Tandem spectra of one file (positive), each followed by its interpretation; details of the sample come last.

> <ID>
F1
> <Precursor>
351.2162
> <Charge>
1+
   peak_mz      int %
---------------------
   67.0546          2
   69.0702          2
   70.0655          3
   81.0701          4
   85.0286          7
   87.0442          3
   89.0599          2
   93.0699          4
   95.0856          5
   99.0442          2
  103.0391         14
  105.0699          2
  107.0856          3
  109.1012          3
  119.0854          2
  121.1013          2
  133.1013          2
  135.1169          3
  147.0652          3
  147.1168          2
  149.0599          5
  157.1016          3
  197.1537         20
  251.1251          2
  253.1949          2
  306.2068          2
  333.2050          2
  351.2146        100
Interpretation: Ion C20H31O5+; neutral C20H30O5, RDBE 6; structure open. Retention 3.1 min.
Peak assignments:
- 351.2146 C20H31O5+ precursor
- 333.2050 C20H29O4+ (H2O lost)
- 253.1949 C19H25+ (CH6O5 lost)
- 197.1537 C12H21O2+
- 157.1016 C12H13+
- 149.0599 C9H9O2+
- 147.1168 C11H15+
- 147.0652 C6H11O4+
- 135.1169 C10H15+
- 133.1013 C10H13+
- 121.1013 C9H13+
- 119.0854 C9H11+
- 109.1012 C8H13+
- 107.0856 C8H11+
- 105.0699 C8H9+
- 103.0391 C4H7O3+
- 99.0442 C5H7O2+
- 95.0856 C7H11+
- 93.0699 C7H9+
- 87.0442 C4H7O2+
- 85.0286 C4H5O2+
- 81.0701 C6H9+
- 69.0702 C5H9+
- 67.0546 C5H7+

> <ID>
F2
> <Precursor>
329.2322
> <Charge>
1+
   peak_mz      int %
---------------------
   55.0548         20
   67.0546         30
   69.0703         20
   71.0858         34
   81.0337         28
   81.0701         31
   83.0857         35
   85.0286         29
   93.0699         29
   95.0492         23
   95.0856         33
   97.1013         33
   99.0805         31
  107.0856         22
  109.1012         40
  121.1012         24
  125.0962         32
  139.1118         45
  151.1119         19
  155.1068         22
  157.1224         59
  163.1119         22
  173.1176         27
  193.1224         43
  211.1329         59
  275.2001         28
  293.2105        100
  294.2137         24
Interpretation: C18H33O5+; most likely C18H32O5 as [M+H]+. No structure assigned. Retention 3.2 min.
Peak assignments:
- 293.2105 C18H29O3+ (2 H2O lost)
- 275.2001 C18H27O2+ (3 H2O lost)
- 211.1329 C12H19O3+
- 173.1176 C9H17O3+
- 163.1119 C11H15O+
- 157.1224 C9H17O2+
- 155.1068 C9H15O2+
- 151.1119 C10H15O+
- 139.1118 C9H15O+
- 125.0962 C8H13O+
- 121.1012 C9H13+
- 109.1012 C8H13+
- 107.0856 C8H11+
- 99.0805 C6H11O+
- 97.1013 C7H13+
- 95.0856 C7H11+
- 95.0492 C6H7O+
- 93.0699 C7H9+
- 85.0286 C4H5O2+
- 83.0857 C6H11+
- 81.0701 C6H9+
- 81.0337 C5H5O+
- 71.0858 C5H11+
- 69.0703 C5H9+
- 67.0546 C5H7+
- 55.0548 C4H7+

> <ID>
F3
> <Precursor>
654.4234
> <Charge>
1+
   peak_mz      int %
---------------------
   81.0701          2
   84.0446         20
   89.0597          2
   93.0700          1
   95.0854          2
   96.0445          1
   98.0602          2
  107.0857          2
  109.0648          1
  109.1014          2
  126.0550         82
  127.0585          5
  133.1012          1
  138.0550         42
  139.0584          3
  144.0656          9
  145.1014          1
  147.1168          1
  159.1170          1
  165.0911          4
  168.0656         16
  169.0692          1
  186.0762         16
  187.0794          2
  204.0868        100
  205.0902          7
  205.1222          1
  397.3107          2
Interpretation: The ion is C35H60NO10+. Retention 3.2 min.
Peak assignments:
- 204.0868 C8H14NO5+
- 186.0762 C8H12NO4+
- 168.0656 C8H10NO3+
- 165.0911 C10H13O2+
- 144.0656 C6H10NO3+
- 138.0550 C7H8NO2+
- 126.0550 C6H8NO2+
- 84.0446 C4H6NO+

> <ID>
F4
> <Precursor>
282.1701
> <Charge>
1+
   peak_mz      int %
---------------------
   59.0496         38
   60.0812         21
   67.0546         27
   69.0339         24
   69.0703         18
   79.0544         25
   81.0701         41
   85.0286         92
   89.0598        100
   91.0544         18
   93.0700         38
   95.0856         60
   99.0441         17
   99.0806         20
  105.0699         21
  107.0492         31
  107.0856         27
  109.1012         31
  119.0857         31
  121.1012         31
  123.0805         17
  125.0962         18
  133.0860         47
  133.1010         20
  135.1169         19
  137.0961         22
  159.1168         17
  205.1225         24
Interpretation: The ion is C15H24NO4+. Retention 3.2 min.
Peak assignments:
- 205.1225 C13H17O2+ (C2H7NO2 lost)
- 159.1168 C12H15+
- 137.0961 C9H13O+
- 135.1169 C10H15+
- 133.1010 C10H13+
- 125.0962 C8H13O+
- 123.0805 C8H11O+
- 121.1012 C9H13+
- 119.0857 C9H11+
- 109.1012 C8H13+
- 107.0856 C8H11+
- 107.0492 C7H7O+
- 105.0699 C8H9+
- 99.0806 C6H11O+
- 99.0441 C5H7O2+
- 95.0856 C7H11+
- 93.0700 C7H9+
- 91.0544 C7H7+
- 85.0286 C4H5O2+
- 81.0701 C6H9+
- 79.0544 C6H7+
- 69.0703 C5H9+
- 69.0339 C4H5O+
- 67.0546 C5H7+
- 59.0496 C3H7O+

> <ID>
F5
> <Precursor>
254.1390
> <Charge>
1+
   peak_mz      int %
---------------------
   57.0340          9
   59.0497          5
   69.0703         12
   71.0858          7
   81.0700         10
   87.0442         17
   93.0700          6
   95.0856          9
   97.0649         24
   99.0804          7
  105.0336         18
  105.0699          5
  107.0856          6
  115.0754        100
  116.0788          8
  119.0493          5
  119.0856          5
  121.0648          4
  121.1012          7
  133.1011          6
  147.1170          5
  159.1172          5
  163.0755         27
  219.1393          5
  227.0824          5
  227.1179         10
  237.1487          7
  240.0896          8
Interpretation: C13H20NO4+; most likely C13H16O4 as [M+NH4]+. No structure assigned. Likely class: Benzene and substituted derivatives. Retention 3.2 min.
Peak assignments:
- 163.0755 C10H11O2+ (C3H9NO2 lost)
- 159.1172 C12H15+ (CH5NO4 lost)
- 147.1170 C11H15+
- 133.1011 C10H13+
- 121.1012 C9H13+
- 121.0648 C8H9O+
- 119.0856 C9H11+
- 119.0493 C8H7O+
- 115.0754 C6H11O2+
- 107.0856 C8H11+
- 105.0699 C8H9+
- 105.0336 C7H5O+
- 99.0804 C6H11O+
- 97.0649 C6H9O+
- 95.0856 C7H11+
- 93.0700 C7H9+
- 87.0442 C4H7O2+
- 81.0700 C6H9+
- 71.0858 C5H11+
- 69.0703 C5H9+
- 59.0497 C3H7O+
- 57.0340 C3H5O+

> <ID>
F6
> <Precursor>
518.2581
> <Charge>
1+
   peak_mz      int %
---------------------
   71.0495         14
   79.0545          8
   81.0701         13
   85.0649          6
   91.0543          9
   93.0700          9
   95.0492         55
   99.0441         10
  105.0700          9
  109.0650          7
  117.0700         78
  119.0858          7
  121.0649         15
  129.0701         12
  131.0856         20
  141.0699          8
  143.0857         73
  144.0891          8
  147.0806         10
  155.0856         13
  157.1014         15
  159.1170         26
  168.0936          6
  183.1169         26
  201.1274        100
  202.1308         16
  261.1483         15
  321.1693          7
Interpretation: C24H40NO11+; most likely C24H36O11 as [M+NH4]+. No structure assigned. Retention 3.2 min.
Peak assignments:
- 321.1693 C18H25O5+
- 261.1483 C16H21O3+
- 201.1274 C14H17O+
- 183.1169 C14H15+
- 159.1170 C12H15+
- 157.1014 C12H13+
- 155.0856 C12H11+
- 147.0806 C10H11O+
- 143.0857 C11H11+
- 141.0699 C11H9+
- 131.0856 C10H11+
- 129.0701 C10H9+
- 121.0649 C8H9O+
- 119.0858 C9H11+
- 117.0700 C9H9+
- 109.0650 C7H9O+
- 105.0700 C8H9+
- 99.0441 C5H7O2+
- 95.0492 C6H7O+
- 93.0700 C7H9+
- 91.0543 C7H7+
- 85.0649 C5H9O+
- 81.0701 C6H9+
- 79.0545 C6H7+
- 71.0495 C4H7O+

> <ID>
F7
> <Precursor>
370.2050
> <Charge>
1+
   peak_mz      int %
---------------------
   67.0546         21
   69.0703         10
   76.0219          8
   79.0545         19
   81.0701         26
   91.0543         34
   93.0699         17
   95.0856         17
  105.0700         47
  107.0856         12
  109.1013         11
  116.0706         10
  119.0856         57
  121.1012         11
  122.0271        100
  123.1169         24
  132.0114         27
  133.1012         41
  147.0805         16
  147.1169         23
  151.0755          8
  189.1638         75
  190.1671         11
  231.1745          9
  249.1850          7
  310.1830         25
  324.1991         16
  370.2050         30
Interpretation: C19H32NO4S+; most likely C19H31NO4S as [M+H]+. No structure assigned. Retention 3.3 min.
Peak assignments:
- 370.2050 C19H32NO4S+ precursor
- 324.1991 C18H30NO2S+ (CH2O2 lost)
- 310.1830 C17H28NO2S+ (C2H4O2 lost)
- 249.1850 C16H25O2+
- 231.1745 C16H23O+
- 189.1638 C14H21+
- 151.0755 C9H11O2+
- 147.1169 C11H15+
- 147.0805 C10H11O+
- 133.1012 C10H13+
- 132.0114 C4H6NO2S+
- 123.1169 C9H15+
- 122.0271 C3H8NO2S+
- 121.1012 C9H13+
- 119.0856 C9H11+
- 116.0706 C5H10NO2+
- 109.1013 C8H13+
- 107.0856 C8H11+
- 105.0700 C8H9+
- 95.0856 C7H11+
- 93.0699 C7H9+
- 91.0543 C7H7+
- 81.0701 C6H9+
- 79.0545 C6H7+
- 76.0219 C2H6NS+
- 69.0703 C5H9+
- 67.0546 C5H7+
Ranked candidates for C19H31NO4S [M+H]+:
- CCCCCCCC=CC=CC=CC(CC(=O)O)SCC(N)C(=O)O (in silico), p=0.14
- something else, p=0.86

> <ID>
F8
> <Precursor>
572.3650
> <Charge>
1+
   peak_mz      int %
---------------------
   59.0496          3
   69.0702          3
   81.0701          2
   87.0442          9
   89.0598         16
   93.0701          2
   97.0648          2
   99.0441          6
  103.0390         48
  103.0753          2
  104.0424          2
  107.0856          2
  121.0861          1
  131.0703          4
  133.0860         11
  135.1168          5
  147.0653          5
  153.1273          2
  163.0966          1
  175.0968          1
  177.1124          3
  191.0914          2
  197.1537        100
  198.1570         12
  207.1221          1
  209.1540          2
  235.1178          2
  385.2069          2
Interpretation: C26H54NO12+; most likely C26H50O12 as [M+NH4]+. No structure assigned. Retention 3.3 min.
Peak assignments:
- 197.1537 C12H21O2+
- 147.0653 C6H11O4+
- 135.1168 C10H15+
- 133.0860 C6H13O3+
- 131.0703 C6H11O3+
- 103.0390 C4H7O3+
- 99.0441 C5H7O2+
- 89.0598 C4H9O2+
- 87.0442 C4H7O2+

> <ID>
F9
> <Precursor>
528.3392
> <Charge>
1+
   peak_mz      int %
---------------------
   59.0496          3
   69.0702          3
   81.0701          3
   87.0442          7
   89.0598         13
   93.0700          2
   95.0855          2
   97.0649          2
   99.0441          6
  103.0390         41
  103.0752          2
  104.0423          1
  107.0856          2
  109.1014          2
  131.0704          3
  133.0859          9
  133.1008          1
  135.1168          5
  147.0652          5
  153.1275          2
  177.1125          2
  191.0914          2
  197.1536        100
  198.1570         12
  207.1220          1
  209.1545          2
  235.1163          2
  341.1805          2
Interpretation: C24H50NO11+; most likely C24H46O11 as [M+NH4]+. No structure assigned. Retention 3.3 min.
Peak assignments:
- 197.1536 C12H21O2+
- 147.0652 C6H11O4+
- 135.1168 C10H15+
- 133.0859 C6H13O3+
- 103.0390 C4H7O3+
- 99.0441 C5H7O2+
- 89.0598 C4H9O2+
- 87.0442 C4H7O2+

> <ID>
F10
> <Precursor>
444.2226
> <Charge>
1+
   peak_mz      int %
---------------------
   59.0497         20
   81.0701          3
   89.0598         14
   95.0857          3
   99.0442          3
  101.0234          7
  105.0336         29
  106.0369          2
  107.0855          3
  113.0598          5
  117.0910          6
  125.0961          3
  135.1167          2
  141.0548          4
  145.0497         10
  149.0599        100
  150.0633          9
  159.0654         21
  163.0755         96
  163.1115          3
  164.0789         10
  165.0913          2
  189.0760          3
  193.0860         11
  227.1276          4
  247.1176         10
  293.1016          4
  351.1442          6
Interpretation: C21H34NO9+; most likely C21H30O9 as [M+NH4]+. No structure assigned. Likely class: Benzene and substituted derivatives. Retention 3.3 min.
Peak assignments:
- 351.1442 C18H23O7+ (C3H11NO2 lost)
- 247.1176 C11H19O6+
- 193.0860 C11H13O3+
- 163.0755 C10H11O2+
- 159.0654 C7H11O4+
- 149.0599 C9H9O2+
- 145.0497 C6H9O4+
- 117.0910 C6H13O2+
- 113.0598 C6H9O2+
- 105.0336 C7H5O+
- 101.0234 C4H5O3+
- 89.0598 C4H9O2+
- 59.0497 C3H7O+

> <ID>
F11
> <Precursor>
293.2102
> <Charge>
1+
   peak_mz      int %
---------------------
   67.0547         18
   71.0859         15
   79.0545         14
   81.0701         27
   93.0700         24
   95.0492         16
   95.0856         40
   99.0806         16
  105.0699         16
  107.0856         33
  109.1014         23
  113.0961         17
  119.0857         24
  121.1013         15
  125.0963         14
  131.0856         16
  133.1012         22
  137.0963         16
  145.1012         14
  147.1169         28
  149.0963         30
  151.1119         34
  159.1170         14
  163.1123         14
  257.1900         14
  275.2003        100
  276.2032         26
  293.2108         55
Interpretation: The ion is C18H29O3+. Retention 3.3 min.
Peak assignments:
- 293.2108 C18H29O3+ precursor
- 275.2003 C18H27O2+ (H2O lost)
- 257.1900 C18H25O+ (2 H2O lost)
- 163.1123 C11H15O+
- 159.1170 C12H15+
- 151.1119 C10H15O+
- 149.0963 C10H13O+
- 147.1169 C11H15+
- 145.1012 C11H13+
- 137.0963 C9H13O+
- 133.1012 C10H13+
- 131.0856 C10H11+
- 125.0963 C8H13O+
- 121.1013 C9H13+
- 119.0857 C9H11+
- 113.0961 C7H13O+
- 109.1014 C8H13+
- 107.0856 C8H11+
- 105.0699 C8H9+
- 99.0806 C6H11O+
- 95.0856 C7H11+
- 95.0492 C6H7O+
- 93.0700 C7H9+
- 81.0701 C6H9+
- 79.0545 C6H7+
- 71.0859 C5H11+
- 67.0547 C5H7+

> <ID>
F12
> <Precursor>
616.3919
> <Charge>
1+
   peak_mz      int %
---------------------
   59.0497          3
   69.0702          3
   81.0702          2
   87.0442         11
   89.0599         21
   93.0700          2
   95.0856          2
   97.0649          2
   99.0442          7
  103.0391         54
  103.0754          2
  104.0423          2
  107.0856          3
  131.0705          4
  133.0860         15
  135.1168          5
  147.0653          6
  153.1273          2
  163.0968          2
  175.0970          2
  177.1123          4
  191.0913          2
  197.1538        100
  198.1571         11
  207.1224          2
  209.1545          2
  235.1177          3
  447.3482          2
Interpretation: C28H58NO13+; most likely C28H54O13 as [M+NH4]+. No structure assigned. Retention 3.3 min.
Peak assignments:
- 197.1538 C12H21O2+
- 147.0653 C6H11O4+
- 135.1168 C10H15+
- 133.0860 C6H13O3+
- 131.0705 C6H11O3+
- 103.0391 C4H7O3+
- 99.0442 C5H7O2+
- 89.0599 C4H9O2+
- 87.0442 C4H7O2+

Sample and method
Source: Homo sapiens
Instrument: Q Exactive
Sample: method: C18 reverse phase, positive ESI, Q Exactive; time: day 5; material: feces; extract: ethanol-water (9:1)
Repository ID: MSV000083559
